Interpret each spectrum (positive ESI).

{"spectrumId": 1, "selectedIonMz": 415.3208, "charge": "1+", "MZ": [271.2055,253.1951,119.0855,157.1013,69.0702,121.1012,147.1169,159.1169,415.3149,109.1011,133.1012,107.0855,145.1012,175.1119,97.0648,171.1166,95.0856,283.2425,81.0699,115.0753,197.1325], "abundance": [1.000,0.688,0.287,0.280,0.238,0.159,0.152,0.147,0.139,0.112,0.096,0.096,0.094,0.076,0.060,0.050,0.049,0.048,0.046,0.044,0.043], "assignment": ["C19H27O+","C19H25+","C9H11+","C12H13+","C5H9+","C9H13+","C11H15+","C12H15+","","C8H13+","C10H13+","C8H11+","C11H13+","C12H15O+","C6H9O+","C13H15+","","C21H31+","","","C15H17+"]}
Call: diosgenin, C27H42O3, [M+H]+, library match (level 2). SMILES CC1CCC2(OC1)OC1CC3C4CC=C5CC(O)CCC5(C)C4CCC3(C)C1C2C. (Lipids and lipid-like molecules / Prenol lipids). Observed at 8.4 min.

{"spectrumId": 2, "selectedIonMz": 447.3835, "charge": "1+", "MZ": [165.0911,135.0803,163.0749,429.3745,305.3600,221.9493,72.0579,172.9294,67.9466,53.0096,57.0183,57.0705], "abundance": [1.000,0.285,0.123,0.101,0.083,0.079,0.074,0.072,0.062,0.057,0.055,0.052], "assignment": ["C10H13O2+","C9H11O+","C10H11O2+","","","","","","","","","C4H9+"]}
Call: Ion C29H51O3+, likely [M+H]+ of C29H50O3; structure open. Likely class: Prenol lipids. Estimated probability 0.93. Observed at 10.1 min.
Chance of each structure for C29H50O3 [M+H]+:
Tocopherylquinone, CC1=C(C)C(=O)C(CCC(C)(O)CCCC(C)CCCC(C)CCCC(C)C)=C(C)C1=O (0.42)
Cc1c(O)c(C)c2c(c1CO)OC(C)(CCCC(C)CCCC(C)CCCC(C)C)CC2 (0.17)
CC1=C(C)C2=C(CCC(C)(CCCC(C)CCCC(C)CCCC(C)C)O2)C(C)(O)C1=O (0.06)
CC1=C(C)C2(O)OC(C)(CCCC(C)CCCC(C)CCCC(C)C)CCC2=C(C)C1=O (0.05)
CCCCCCCCCCCCCCCCC1(C)CCC2=C(C)C(=O)C(C)=C(C)C2(O)O1 (0.05)
not listed (0.25)

{"spectrumId": 3, "selectedIonMz": 391.3572, "charge": "1+", "MZ": [95.0855,81.0700,67.0546,109.1012,123.1169,83.0857,69.0702,97.1012,137.1327,391.3583,151.1479,55.0547,149.0231,71.0859,111.1165,91.8680,57.0703,133.1020,135.1166], "abundance": [1.000,0.927,0.618,0.555,0.291,0.223,0.174,0.166,0.133,0.118,0.110,0.110,0.077,0.072,0.064,0.063,0.057,0.056,0.054], "assignment": ["C7H11+","C6H9+","C5H7+","C8H13+","C9H15+","C6H11+","C5H9+","C7H13+","C10H17+","precursor","C11H19+","C4H7+","","C5H11+","C8H15+","","C4H9+","C10H13+","C10H15+"]}
Call: Composition C26H47O2+; not identified further. Likely class: Fatty Acyls. Estimated probability 0.98. Observed at 8.6 min.

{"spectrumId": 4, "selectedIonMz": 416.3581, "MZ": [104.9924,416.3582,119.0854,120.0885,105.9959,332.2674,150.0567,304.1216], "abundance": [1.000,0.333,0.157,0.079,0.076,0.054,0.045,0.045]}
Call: No confident match or formula. Observed at 9.2 min.

{"spectrumId": 5, "selectedIonMz": 477.3938, "charge": "1+", "MZ": [139.0754,127.0753,477.3933,57.0704,71.0858,445.3683,347.3301,85.1012,417.3742,69.0702,83.0857,177.0907,109.0650,319.2995,97.1014,95.0854,125.0594,111.1165,123.0806,81.0700,109.1014,167.0706], "abundance": [1.000,0.577,0.395,0.323,0.293,0.241,0.222,0.178,0.160,0.151,0.148,0.138,0.132,0.129,0.118,0.116,0.115,0.106,0.102,0.101,0.089,0.060], "assignment": ["C8H11O2+","C7H11O2+","precursor","C4H9+","C5H11+","C29H49O3+ (loss of CH4O)","C24H43O+","C6H13+","C28H49O2+ (loss of C2H4O2)","C5H9+","C6H11+","C11H13O2+","C7H9O+","C22H39O+","C7H13+","C7H11+","C7H9O2+","C8H15+","C8H11O+","C6H9+","C8H13+","C9H11O3+"]}
Call: Composition C30H53O4+; not identified further. Estimated probability 0.98. Observed at 9.0 min.

{"spectrumId": 6, "selectedIonMz": 393.3731, "charge": "1+", "MZ": [81.0700,67.0546,95.0855,123.1169,109.1013,83.0856,57.0340,97.1012,69.0701,71.0858,375.3633,57.0703,55.0547,121.1013,99.0804,393.3672,107.0853,135.1165,93.0700,149.1322,141.1274,79.0543], "abundance": [1.000,0.477,0.438,0.350,0.294,0.245,0.219,0.217,0.204,0.177,0.173,0.134,0.132,0.130,0.126,0.124,0.105,0.101,0.077,0.076,0.072,0.068], "assignment": ["C6H9+","C5H7+","C7H11+","C9H15+","C8H13+","C6H11+","C3H5O+","C7H13+","C5H9+","C5H11+","C26H47O+ (loss of H2O)","C4H9+","C4H7+","C9H13+","C6H11O+","","C8H11+","C10H15+","C7H9+","C11H17+","","C6H7+"]}
Call: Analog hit: FA 22:1 | [M+H]+ | delta +54.0470 | +C4H6. So [M+H]+ of C26H48O2. Treat the relationship as a lead only. Observed at 8.5 min.

{"spectrumId": 7, "selectedIonMz": 629.4386, "charge": "1+", "MZ": [335.2192,629.4385,317.2089,195.0984,247.1293,351.2133,333.2038,221.1150], "abundance": [1.000,0.582,0.231,0.055,0.053,0.051,0.045,0.043], "assignment": ["C18H32NaO4+","precursor","C18H30NaO3+","C9H16NaO3+","","C18H32NaO5+","C18H30NaO4+","C11H18NaO3+"]}
Call: Ion C36H62NaO7+, likely [M+Na]+ of C36H62O7; structure open. Estimated probability 0.94. Observed at 8.5 min.
Chance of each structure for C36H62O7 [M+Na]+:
CCCCCC1OC1CC=CCCCCCCCC(=O)OOC(=O)CCCCCCCC1OC1CC1OC1CCCCC (in silico) (0.09)
CCCCCC1OC1CC=CCCCCCCCC(=O)OOOC(=O)CCCCCCCC=CCC1OC1CCCCC (in silico) (0.07)
not listed (0.84)

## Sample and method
Source given for the study: environmental samples
Instrument: Q Exactive
Study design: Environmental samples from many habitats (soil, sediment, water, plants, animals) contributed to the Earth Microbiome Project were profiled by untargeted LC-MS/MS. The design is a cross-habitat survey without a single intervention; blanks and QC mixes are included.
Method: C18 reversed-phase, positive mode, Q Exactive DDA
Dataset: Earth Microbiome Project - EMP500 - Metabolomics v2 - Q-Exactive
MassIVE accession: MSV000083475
